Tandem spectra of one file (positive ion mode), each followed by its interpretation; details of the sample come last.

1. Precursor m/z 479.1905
95.086/15 (C7H11+)
107.086/14 (C8H11+)
109.065/23 (C7H9O+)
119.086/23 (C9H11+)
133.101/22 (C10H13+)
145.101/23 (C11H13+)
147.080/14 (C10H11O+)
147.117/23 (C11H15+)
157.101/16 (C12H13+)
159.117/21 (C12H15+)
161.096/42 (C11H13O+)
161.132/18 (C12H17+)
173.096/26 (C12H13O+)
175.112/57 (C12H15O+)
187.112/15 (C13H15O+)
187.148/29 (C14H19+)
189.127/39 (C13H17O+)
189.164/23 (C14H21+)
199.148/18 (C15H19+)
215.143/54 (C15H19O+)
217.159/100 (C15H21O+)
233.153/28 (C15H21O2+)
ID: Tentative composition C24H31O10+. Another ion of the same compound would help confirm this. RT 262 s.

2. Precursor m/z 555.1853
121.065/3
123.044/15 (C7H7O2+)
139.039/2
140.047/3
141.055/5 (C7H9O3+)
147.044/5 (C9H7O2+)
149.060/16 (C9H9O2+)
155.034/8 (C7H7O4+)
169.049/46 (C8H9O4+)
170.057/72 (C8H10O4+•)
171.065/7 (C8H11O4+)
175.039/6 (C10H7O3+)
183.065/100 (C9H11O4+)
193.050/7 (C10H9O4+)
205.049/21 (C11H9O4+)
207.065/24 (C11H11O4+)
251.034/5
279.030/4
283.060/2
343.080/10 (C18H15O7+)
355.120/3
375.107/18 (C19H19O8+)
ID: Ion C29H31O11+; neutral C29H30O11, RDBE 15; structure open. RT 263 s.

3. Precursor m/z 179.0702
79.055/9 (C6H7+)
88.969/3
91.055/100 (C7H7+ loss of C3H4O3)
105.070/8 (C8H9+ loss of C2H2O3)
107.086/5
108.057/5
109.065/6 (C7H9O+ loss of C3H2O2)
119.049/93 (C8H7O+ loss of C2H4O2)
121.065/3 (C8H9O+ loss of C2H2O2)
123.081/13 (C8H11O+ loss of C2O2)
128.951/12
135.038/12
135.081/9
136.052/7
144.043/4
147.044/84 (C9H7O2+ loss of CH4O)
151.075/56 (C9H11O2+ loss of CO)
161.060/3 (C10H9O2+ loss of H2O)
163.075/10
164.047/11 (C9H8O3+•)
165.055/41 (C9H9O3+ loss of CH2)
179.070/69 (C10H11O3+ precursor)
ID: Level 3: related to the [M+H-H2O]+ ion of IsoFerulic acid, COc1ccc(C=CC(=O)O)cc1O, with +H2 (+2.0157 Da). That gives C10H11O3+. Suggests two more hydrogens (a reduced form). The formula is firmer than the structure. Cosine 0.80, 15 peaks. RT 263 s.

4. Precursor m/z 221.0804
75.045/100 (C3H7O2+)
79.055/4 (C6H7+)
90.977/7
97.992/5
105.070/41 (C8H9+)
131.049/4 (C9H7O+ loss of C3H6O3)
133.065/27 (C9H9O+ loss of C3H4O3)
135.038/18
135.080/6 (C9H11O+ loss of C3H2O3)
141.020/5
144.044/8
146.036/22 (C9H6O2+•)
148.028/14
157.033/13
161.060/60 (C10H9O2+ loss of C2H4O2)
163.075/7 (C10H11O2+ loss of C2H2O2)
189.055/36 (C11H9O3+ loss of CH4O)
193.050/4
193.086/76 (C11H13O3+ loss of CO)
203.179/5
207.065/17 (C11H11O4+ loss of CH2)
221.081/28 (C12H13O4+ precursor)
ID: The ion is C12H13O4+. RT 264 s.

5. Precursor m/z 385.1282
105.070/22 (C8H9+)
133.065/54 (C9H9O+)
161.023/16 (C9H5O3+)
161.060/58 (C10H9O2+)
209.096/29 (C15H13O+)
219.080/17 (C16H11O+)
223.075/16 (C15H11O2+)
237.091/69 (C16H13O2+)
247.075/21 (C17H11O2+)
251.070/34 (C16H11O3+)
261.055/17
265.086/100 (C17H13O3+)
275.070/29 (C18H11O3+)
283.097/36 (C17H15O4+)
293.081/57 (C18H13O4+ loss of C3H8O3)
297.112/85 (C18H17O4+ loss of C3H4O3)
307.096/29 (C19H15O4+ loss of C2H6O3)
311.091/32 (C18H15O5+ loss of C3H6O2)
321.074/19
325.107/64 (C19H17O5+ loss of C2H4O2)
335.092/21 (C20H15O5+ loss of CH6O2)
353.102/56 (C20H17O6+ loss of CH4O)
ID: The ion is C21H21O7+. RT 265 s.

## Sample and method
Sample origin: Stachytarpheta cayennensis
Mass spectrometer: Q Exactive
Preparation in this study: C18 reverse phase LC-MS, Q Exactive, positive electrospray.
Extract: methanol-water (4:1)
Latitude and longitude as deposited: 21.63 N, 158.04 W
Method: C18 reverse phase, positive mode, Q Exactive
Material: plant
Title: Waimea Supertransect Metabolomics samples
